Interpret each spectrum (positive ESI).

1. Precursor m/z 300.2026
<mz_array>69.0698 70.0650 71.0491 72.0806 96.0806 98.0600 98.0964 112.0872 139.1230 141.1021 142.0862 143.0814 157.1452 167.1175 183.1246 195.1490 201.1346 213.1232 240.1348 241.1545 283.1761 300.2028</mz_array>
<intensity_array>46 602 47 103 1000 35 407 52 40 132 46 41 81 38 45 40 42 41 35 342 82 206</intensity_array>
<ion>"C5H9+" "C4H8N+" "C4H7O+" "C4H10N+" "C6H10N+" "" "C6H12N+" "C5H10N3+" "" "C7H13N2O+" "C7H12NO2+" "C6H11N2O2+" "C7H17N4+" "" "C8H15N4O+" "" "C8H17N4O2+ loss of C5H9NO" "C10H17N2O3+ loss of C3H9N3" "" "C12H21N2O3+ loss of CH5N3" "C13H23N4O3+ loss of NH3" "precursor"</ion>
Likely formula C13H25N5O3 ([M+H]+, ion C13H26N5O3+). Class: Carboxylic acids and derivatives. tR 6.7 min. CE 50.

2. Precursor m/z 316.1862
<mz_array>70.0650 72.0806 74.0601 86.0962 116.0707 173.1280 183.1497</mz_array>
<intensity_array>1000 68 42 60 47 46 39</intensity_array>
<ion>"C4H8N+" "C4H10N+" "" "C5H12N+" "C5H10NO2+" "C8H17N2O2+" "C10H19N2O+"</ion>
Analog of Pro-ile (CCC(C)C(NC(=O)C1CCCN1)C(=O)O); mass difference +87.0320, +C3H5NO2. Formula C14H25N3O5, [M+H]+. Treat the relationship as a lead only. tR 6.8 min. CE 50.

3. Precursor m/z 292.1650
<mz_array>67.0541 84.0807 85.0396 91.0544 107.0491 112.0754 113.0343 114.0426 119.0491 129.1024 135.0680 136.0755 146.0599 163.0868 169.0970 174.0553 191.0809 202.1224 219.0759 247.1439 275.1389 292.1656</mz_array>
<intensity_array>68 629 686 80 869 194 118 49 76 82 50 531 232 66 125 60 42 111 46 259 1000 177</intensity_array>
<ion>"C5H7+" "C5H10N+" "C3H5N2O+" "C7H7+" "C7H7O+" "C6H10NO+" "C4H5N2O2+" "" "C8H7O+" "C6H13N2O+" "" "C8H10NO+" "C9H8NO+" "C9H11N2O+" "C8H13N2O2+" "C10H8NO2+" "C10H11N2O2+" "C13H16NO+ loss of C2H6N2O2" "C11H11N2O3+ loss of C4H11N" "C14H19N2O2+ loss of CH3NO" "C15H19N2O3+ loss of NH3" "precursor"</ion>
Composition C15H22N3O3+; not identified further. Class: Carboxylic acids and derivatives. tR 6.8 min. CE 50.

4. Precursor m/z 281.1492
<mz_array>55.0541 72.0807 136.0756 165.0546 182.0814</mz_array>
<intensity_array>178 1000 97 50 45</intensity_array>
<ion>"C4H7+" "C4H10N+ valine immonium" "C8H10NO+ tyrosine immonium" "C9H9O3+ (piece *C(Cc1ccc(O)cc1)C(=O)O)" "C9H12NO3+ (piece *NC(Cc1ccc(O)cc1)C(=O)O)"</ion>
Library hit: Val-Tyr; C14H20N2O4; [M+H]+; CC(C)C(N)C(=O)NC(Cc1ccc(O)cc1)C(=O)O. Class: Organic acids and derivatives / Carboxylic acids and derivatives. tR 6.9 min. CE 50.

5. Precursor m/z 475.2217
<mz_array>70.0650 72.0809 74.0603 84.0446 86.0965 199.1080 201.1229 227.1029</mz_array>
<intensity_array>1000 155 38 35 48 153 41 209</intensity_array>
<ion>"C4H8N+" "C4H10N+" "" "" "C5H12N+" "C9H15N2O3+" "C9H17N2O3+" "C10H15N2O4+"</ion>
Composition C20H35N4O7S+; not identified further. Class: Polypeptides. tR 6.7 min. CE 50.

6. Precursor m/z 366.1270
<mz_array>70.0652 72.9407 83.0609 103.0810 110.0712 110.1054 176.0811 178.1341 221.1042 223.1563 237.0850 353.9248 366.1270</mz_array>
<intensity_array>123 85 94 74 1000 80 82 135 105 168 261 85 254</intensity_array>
<ion>"C4H8N+" "" "C4H7N2+" "" "C5H8N3+" "" "C9H10N3O+" "C10H16N3+" "" "C13H21NO2+•" "C9H14N2NaO4+" "" "precursor"</ion>
Likely formula C14H21N3O7 ([M+Na]+, ion C14H21N3NaO7+). Class: Carboxylic acids and derivatives. Another ion of the same compound would help confirm this. tR 6.7 min. CE 50.

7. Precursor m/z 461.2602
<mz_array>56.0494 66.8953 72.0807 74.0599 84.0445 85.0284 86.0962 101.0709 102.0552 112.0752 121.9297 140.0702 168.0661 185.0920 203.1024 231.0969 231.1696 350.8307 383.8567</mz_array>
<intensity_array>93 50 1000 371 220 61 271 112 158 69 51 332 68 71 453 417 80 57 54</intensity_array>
<ion>"C3H6N+" "" "C4H10N+" "C3H8NO+" "C4H6NO+" "C4H5O2+" "C5H12N+" "C4H9N2O+" "C4H8NO2+" "C6H10NO+" "" "C7H10NO2+" "C8H10NO3+" "C8H13N2O3+" "C8H15N2O4+" "C9H15N2O5+" "C11H23N2O3+" "" ""</ion>
Likely formula C20H36N4O8 ([M+H]+, ion C20H37N4O8+). tR 6.8 min. CE 50.
Ranked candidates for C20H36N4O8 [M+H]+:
14% CC(C)CC(NC(=O)C(NC(=O)C(CCC(=O)O)NC(=O)C(N)C(C)O)C(C)C)C(=O)O (in silico)
6% CCC(C)C(NC(=O)C(NC(=O)C(CCC(=O)O)NC(=O)C(N)C(C)O)C(C)C)C(=O)O (in silico)
80% something else

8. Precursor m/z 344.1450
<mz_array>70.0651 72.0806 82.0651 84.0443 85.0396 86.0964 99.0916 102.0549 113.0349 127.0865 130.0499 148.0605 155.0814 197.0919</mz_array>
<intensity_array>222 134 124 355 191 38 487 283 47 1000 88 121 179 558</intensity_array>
<ion>"C4H8N+" "C4H10N+" "C5H8N+" "C4H6NO+" "C3H5N2O+" "" "C5H11N2+" "C4H8NO2+" "C4H5N2O2+" "C6H11N2O+" "C5H8NO3+" "C5H10NO4+" "C7H11N2O2+" "C9H13N2O3+"</ion>
Likely formula C14H21N3O7 ([M+H]+, ion C14H22N3O7+). Class: Carboxylic acids and derivatives. tR 6.7 min. CE 50.

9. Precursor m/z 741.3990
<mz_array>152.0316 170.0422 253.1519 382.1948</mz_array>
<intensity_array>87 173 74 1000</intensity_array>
<ion>"C5H7NNaO3+" "C5H9NNaO4+" "C11H22N2NaO3+" "C16H29N3NaO6+"</ion>
Composition C32H58N6NaO12+; not identified further. tR 6.9 min. CE 50.

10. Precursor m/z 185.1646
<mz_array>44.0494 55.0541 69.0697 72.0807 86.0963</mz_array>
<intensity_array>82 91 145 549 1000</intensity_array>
<ion>"C2H6N+" "C4H7+" "C5H9+" "C4H10N+" "C5H12N+ loss of C5H9NO"</ion>
Composition C10H21N2O+; not identified further. Class: Carboxylic acids and derivatives. tR 6.9 min. CE 50.

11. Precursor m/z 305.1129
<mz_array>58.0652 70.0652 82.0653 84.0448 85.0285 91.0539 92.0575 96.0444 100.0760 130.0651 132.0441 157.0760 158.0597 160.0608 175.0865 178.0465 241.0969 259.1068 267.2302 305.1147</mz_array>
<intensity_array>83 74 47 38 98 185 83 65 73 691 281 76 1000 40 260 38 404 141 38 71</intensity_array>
<ion>"C3H8N+" "C4H8N+" "C5H8N+" "" "C4H5O2+" "C7H7+" "" "C5H6NO+" "C5H10NO+" "C9H8N+" "C8H6NO+" "C10H9N2+" "C10H8NO+" "" "C10H11N2O+" "" "C14H13N2O2+ loss of CH2O2 + H2O" "C14H15N2O3+ loss of CH2O2" "" "precursor"</ion>
Likely formula C15H16N2O5 ([M+H]+, ion C15H17N2O5+). tR 6.7 min. CE 50.

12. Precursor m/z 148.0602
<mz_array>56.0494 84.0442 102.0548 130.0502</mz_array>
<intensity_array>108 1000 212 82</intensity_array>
<ion>"C3H6N+ loss of C2H4O4" "C4H6NO+ loss of CH2O2 + H2O" "C4H8NO2+ loss of CH2O2" "C5H8NO3+ loss of H2O"</ion>
glutamic acid, NC(CCC(=O)O)C(=O)O; C5H9NO4, [M+H]+. No standard was run. Class: Carboxylic acids and derivatives. tR 6.9 min. CE 50.
Ranked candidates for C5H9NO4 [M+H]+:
93% glutamic acid, NC(CCC(=O)O)C(=O)O
7% something else

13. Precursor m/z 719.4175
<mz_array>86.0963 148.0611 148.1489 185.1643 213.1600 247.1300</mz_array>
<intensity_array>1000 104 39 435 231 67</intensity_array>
<ion>"C5H12N+" "" "" "C10H21N2O+" "C11H21N2O2+" "C11H15N6O+"</ion>
Composition C32H59N6O12+; not identified further. tR 6.9 min. CE 50.
Ranked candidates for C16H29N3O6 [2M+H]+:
13% Leu-Val-Glu, CC(C)CC(N)C(=O)NC(C(=O)NC(CCC(=O)O)C(=O)O)C(C)C
5% Ile-Val-Glu, CCC(C)C(N)C(=O)NC(C(=O)NC(CCC(=O)O)C(=O)O)C(C)C
82% something else

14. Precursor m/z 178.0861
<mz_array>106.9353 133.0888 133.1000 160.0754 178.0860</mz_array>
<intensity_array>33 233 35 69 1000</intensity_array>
<ion>"" "" "" "C10H10NO+ loss of H2O" "precursor"</ion>
Likely formula C10H11NO2 ([M+H]+, ion C10H12NO2+). tR 6.8 min. CE 50.
Ranked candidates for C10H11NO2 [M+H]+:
26% 4-(5-methyl-3-pyridinyl)but-3-enoic acid, Cc1cncc(C=CCC(=O)O)c1
74% something else

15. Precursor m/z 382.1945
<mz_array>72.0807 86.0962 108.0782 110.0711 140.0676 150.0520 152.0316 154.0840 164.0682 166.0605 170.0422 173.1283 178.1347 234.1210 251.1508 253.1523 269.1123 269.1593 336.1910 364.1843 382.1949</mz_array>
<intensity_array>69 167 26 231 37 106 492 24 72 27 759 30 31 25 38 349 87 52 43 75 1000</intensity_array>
<ion>"C4H10N+" "C5H12N+" "" "C5H8N3+" "C5H11NNaO2+" "C6H9NNaO2+" "C5H7NNaO3+" "" "C7H11NNaO2+" "" "C5H9NNaO4+" "" "" "" "" "C11H22N2NaO3+" "C12H17N2O5+" "" "" "C16H27N3NaO5+ loss of H2O" "precursor"</ion>
Composition C16H29N3NaO6+; not identified further. Possibly formed in the source. tR 6.9 min. CE 50.

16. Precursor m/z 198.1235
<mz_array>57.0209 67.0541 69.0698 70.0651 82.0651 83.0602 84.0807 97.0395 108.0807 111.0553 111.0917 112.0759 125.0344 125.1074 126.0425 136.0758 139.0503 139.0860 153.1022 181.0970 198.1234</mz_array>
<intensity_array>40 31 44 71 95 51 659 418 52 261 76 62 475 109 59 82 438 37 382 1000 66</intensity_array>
<ion>"" "" "C5H9+" "C4H8N+" "C5H8N+" "C4H7N2+" "C5H10N+" "C4H5N2O+" "C7H10N+ loss of C2H6N2O2" "C5H7N2O+ loss of C4H9NO" "C6H11N2+ loss of C3H5NO2" "C6H10NO+ loss of C3H6N2O" "C5H5N2O2+ loss of C4H11N" "C7H13N2+ loss of C2H3NO2" "" "C8H10NO+ loss of CH6N2O" "C6H7N2O2+ loss of C3H9N" "" "C8H13N2O+ loss of CH3NO" "C9H13N2O2+ loss of NH3" "precursor"</ion>
Composition C9H16N3O2+; not identified further. tR 6.7 min. CE 50.

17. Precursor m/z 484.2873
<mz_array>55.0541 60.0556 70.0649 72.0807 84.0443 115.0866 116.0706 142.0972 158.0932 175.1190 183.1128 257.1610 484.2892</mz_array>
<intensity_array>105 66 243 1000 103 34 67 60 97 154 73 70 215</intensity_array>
<ion>"C4H7+" "" "C4H8N+" "C4H10N+" "C4H6NO+" "" "C5H10NO2+" "C6H12N3O+" "" "C6H15N4O2+" "C9H15N2O2+" "C11H21N4O3+" "precursor"</ion>
Composition C21H38N7O6+; not identified further. tR 6.7 min. CE 50.

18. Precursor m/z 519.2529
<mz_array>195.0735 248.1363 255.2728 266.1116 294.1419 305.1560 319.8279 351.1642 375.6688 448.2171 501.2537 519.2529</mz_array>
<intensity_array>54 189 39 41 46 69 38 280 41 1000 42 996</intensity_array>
<ion>"C7H12N2NaO3+" "C11H19N3NaO2+" "" "" "C12H21N3NaO4+" "" "" "C14H24N4NaO5+" "" "C19H31N5NaO6+ loss of C3H5NO" "" "precursor"</ion>
Likely formula C22H36N6O7 ([M+Na]+, ion C22H36N6NaO7+). Class: Polypeptides. tR 6.8 min. CE 50.
Ranked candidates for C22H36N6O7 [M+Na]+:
38% CC(NC(=O)C1CCCN1C(=O)CNC(=O)C(NC(=O)C1CCCN1C(=O)CN)C(C)C)C(=O)O
62% something else

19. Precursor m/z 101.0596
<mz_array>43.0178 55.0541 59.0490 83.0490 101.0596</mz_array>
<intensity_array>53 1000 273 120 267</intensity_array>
<ion>"C2H3O+ loss of C3H6O" "C4H7+ loss of CH2O2" "C3H7O+ loss of C2H2O" "C5H7O+ loss of H2O" "precursor"</ion>
Composition C5H9O2+; not identified further. tR 6.7 min. CE 50.

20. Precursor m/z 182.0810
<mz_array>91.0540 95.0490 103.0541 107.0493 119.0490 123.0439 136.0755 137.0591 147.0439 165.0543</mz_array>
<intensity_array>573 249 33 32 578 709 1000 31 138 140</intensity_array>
<ion>"C7H7+ loss of C2H5NO3" "C6H7O+ loss of C3H5NO2" "C8H7+ loss of CH5NO3" "C7H7O+ loss of C2H5NO2" "C8H7O+ loss of CH5NO2" "C7H7O2+ loss of C2H5NO" "C8H10NO+ loss of CH2O2" "C8H9O2+ loss of CH3NO" "C9H7O2+ loss of H2O + NH3" "C9H9O3+ loss of NH3"</ion>
Neutral formula C9H11NO3 ([M+H]+); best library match Tyrosine, SMILES NC(Cc1ccc(O)cc1)C(=O)O. Compound class: Carboxylic acids and derivatives. tR 6.9 min. CE 50.

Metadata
Organism: Escherichia coli
MS platform: Thermo Orbitrap Exploris 240
Sample: time: 4 h; material: culture supernatant; strain: clinical isolate; dose: 4x MIC
Study: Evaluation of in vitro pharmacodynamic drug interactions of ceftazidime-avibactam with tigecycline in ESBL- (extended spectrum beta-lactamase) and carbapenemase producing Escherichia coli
